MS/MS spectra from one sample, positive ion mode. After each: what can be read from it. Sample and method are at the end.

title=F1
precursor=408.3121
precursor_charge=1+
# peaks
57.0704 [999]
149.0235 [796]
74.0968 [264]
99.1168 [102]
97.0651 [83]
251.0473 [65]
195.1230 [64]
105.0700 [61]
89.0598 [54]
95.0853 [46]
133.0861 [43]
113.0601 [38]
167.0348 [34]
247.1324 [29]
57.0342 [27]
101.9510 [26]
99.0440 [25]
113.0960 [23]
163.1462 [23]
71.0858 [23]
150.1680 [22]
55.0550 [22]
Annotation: The ion is C24H42NO4+. Likely class: Benzene and substituted derivatives. RT 10.8 min.
Assigned peaks: m/z 57.0704 C4H9+; m/z 95.0853 C7H11+; m/z 97.0651 C6H9O+; m/z 99.1168 C7H15+; m/z 105.0700 C8H9+; m/z 149.0235 C8H5O3+

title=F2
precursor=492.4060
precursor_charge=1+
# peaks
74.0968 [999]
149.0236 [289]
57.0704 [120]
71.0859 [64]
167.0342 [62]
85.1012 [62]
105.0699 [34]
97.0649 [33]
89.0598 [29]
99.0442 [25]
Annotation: The ion is C30H54NO4+. RT 10.8 min.
Assigned peaks: m/z 57.0704 C4H9+; m/z 71.0859 C5H11+; m/z 85.1012 C6H13+; m/z 149.0236 C8H5O3+; m/z 167.0342 C8H7O4+

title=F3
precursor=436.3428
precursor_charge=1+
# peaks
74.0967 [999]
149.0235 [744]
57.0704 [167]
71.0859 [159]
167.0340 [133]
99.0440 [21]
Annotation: The ion is C26H46NO4+. Likely class: Benzene and substituted derivatives. RT 10.8 min.
Assigned peaks: m/z 57.0704 C4H9+; m/z 71.0859 C5H11+; m/z 149.0235 C8H5O3+; m/z 167.0340 C8H7O4+

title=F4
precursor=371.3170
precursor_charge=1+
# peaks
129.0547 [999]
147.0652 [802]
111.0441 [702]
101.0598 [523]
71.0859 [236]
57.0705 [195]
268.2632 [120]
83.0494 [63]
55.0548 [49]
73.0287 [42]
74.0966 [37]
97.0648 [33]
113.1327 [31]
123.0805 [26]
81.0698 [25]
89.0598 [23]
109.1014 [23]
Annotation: [M+H]+ of Di(2-ethylhexyl) adipate (C22H42O4); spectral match. CCCCC(CC)COC(=O)CCCCC(=O)OCC(CC)CCCC. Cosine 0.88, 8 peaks. RT 10.9 min.
Assigned peaks: m/z 55.0548 C4H7+; m/z 57.0705 C4H9+; m/z 71.0859 C5H11+; m/z 83.0494 C5H7O+; m/z 101.0598 C5H9O2+; m/z 111.0441 C6H7O2+; m/z 129.0547 C6H9O3+; m/z 147.0652 C6H11O4+

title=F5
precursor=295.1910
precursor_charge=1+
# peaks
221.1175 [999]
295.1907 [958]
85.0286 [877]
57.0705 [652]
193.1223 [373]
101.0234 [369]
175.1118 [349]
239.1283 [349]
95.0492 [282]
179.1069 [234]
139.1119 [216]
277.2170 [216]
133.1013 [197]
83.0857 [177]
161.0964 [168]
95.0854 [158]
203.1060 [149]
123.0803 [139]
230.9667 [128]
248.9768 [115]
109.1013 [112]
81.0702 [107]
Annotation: The ion is C17H27O4+. RT 10.9 min.
Assigned peaks: m/z 57.0705 C4H9+; m/z 81.0702 C6H9+; m/z 83.0857 C6H11+; m/z 85.0286 C4H5O2+; m/z 95.0492 C6H7O+; m/z 95.0854 C7H11+; m/z 101.0234 C4H5O3+; m/z 109.1013 C8H13+; m/z 123.0803 C8H11O+; m/z 133.1013 C10H13+; m/z 139.1119 C9H15O+; m/z 161.0964 C11H13O+; m/z 175.1118 C12H15O+; m/z 179.1069 C11H15O2+; m/z 193.1223 C12H17O2+; m/z 221.1175 C13H17O3+ loss of C4H10O; m/z 239.1283 C13H19O4+ loss of C4H8; m/z 295.1907 C17H27O4+ precursor

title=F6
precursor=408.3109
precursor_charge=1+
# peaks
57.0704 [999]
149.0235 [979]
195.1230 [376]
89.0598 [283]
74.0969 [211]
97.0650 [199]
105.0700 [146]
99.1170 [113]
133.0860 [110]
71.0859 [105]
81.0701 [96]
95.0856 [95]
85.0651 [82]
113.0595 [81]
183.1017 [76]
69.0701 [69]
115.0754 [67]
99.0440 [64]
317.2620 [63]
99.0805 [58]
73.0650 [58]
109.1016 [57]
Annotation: The ion is C24H42NO4+. Likely class: Benzene and substituted derivatives. RT 10.9 min.
Assigned peaks: m/z 57.0704 C4H9+; m/z 69.0701 C5H9+; m/z 71.0859 C5H11+; m/z 73.0650 C4H9O+; m/z 81.0701 C6H9+; m/z 85.0651 C5H9O+; m/z 95.0856 C7H11+; m/z 97.0650 C6H9O+; m/z 99.0440 C5H7O2+; m/z 99.0805 C6H11O+; m/z 99.1170 C7H15+; m/z 105.0700 C8H9+; m/z 109.1016 C8H13+; m/z 113.0595 C6H9O2+; m/z 115.0754 C6H11O2+; m/z 149.0235 C8H5O3+; m/z 183.1017 C10H15O3+

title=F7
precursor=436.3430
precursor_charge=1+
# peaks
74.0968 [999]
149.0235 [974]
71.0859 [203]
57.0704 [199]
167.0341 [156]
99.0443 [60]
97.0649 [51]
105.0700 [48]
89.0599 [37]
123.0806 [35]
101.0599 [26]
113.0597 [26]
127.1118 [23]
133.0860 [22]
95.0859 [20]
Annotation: The ion is C26H46NO4+. RT 10.9 min.
Assigned peaks: m/z 57.0704 C4H9+; m/z 71.0859 C5H11+; m/z 97.0649 C6H9O+; m/z 99.0443 C5H7O2+; m/z 105.0700 C8H9+; m/z 149.0235 C8H5O3+; m/z 167.0341 C8H7O4+

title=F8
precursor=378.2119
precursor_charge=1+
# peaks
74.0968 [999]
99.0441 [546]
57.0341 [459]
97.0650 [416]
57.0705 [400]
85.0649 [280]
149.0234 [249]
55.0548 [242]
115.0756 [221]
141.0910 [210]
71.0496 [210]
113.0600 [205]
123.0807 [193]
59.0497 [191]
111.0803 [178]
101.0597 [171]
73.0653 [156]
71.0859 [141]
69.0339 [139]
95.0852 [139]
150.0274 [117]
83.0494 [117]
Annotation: The ion is C17H32NO8+. RT 11.0 min.
Assigned peaks: m/z 55.0548 C4H7+; m/z 57.0341 C3H5O+; m/z 57.0705 C4H9+; m/z 59.0497 C3H7O+; m/z 69.0339 C4H5O+; m/z 71.0496 C4H7O+; m/z 71.0859 C5H11+; m/z 73.0653 C4H9O+; m/z 83.0494 C5H7O+; m/z 85.0649 C5H9O+; m/z 95.0852 C7H11+; m/z 97.0650 C6H9O+; m/z 99.0441 C5H7O2+; m/z 101.0597 C5H9O2+; m/z 111.0803 C7H11O+; m/z 113.0600 C6H9O2+; m/z 115.0756 C6H11O2+; m/z 123.0807 C8H11O+; m/z 141.0910 C8H13O2+; m/z 149.0234 C8H5O3+

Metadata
Acquired on: Q Exactive
Sample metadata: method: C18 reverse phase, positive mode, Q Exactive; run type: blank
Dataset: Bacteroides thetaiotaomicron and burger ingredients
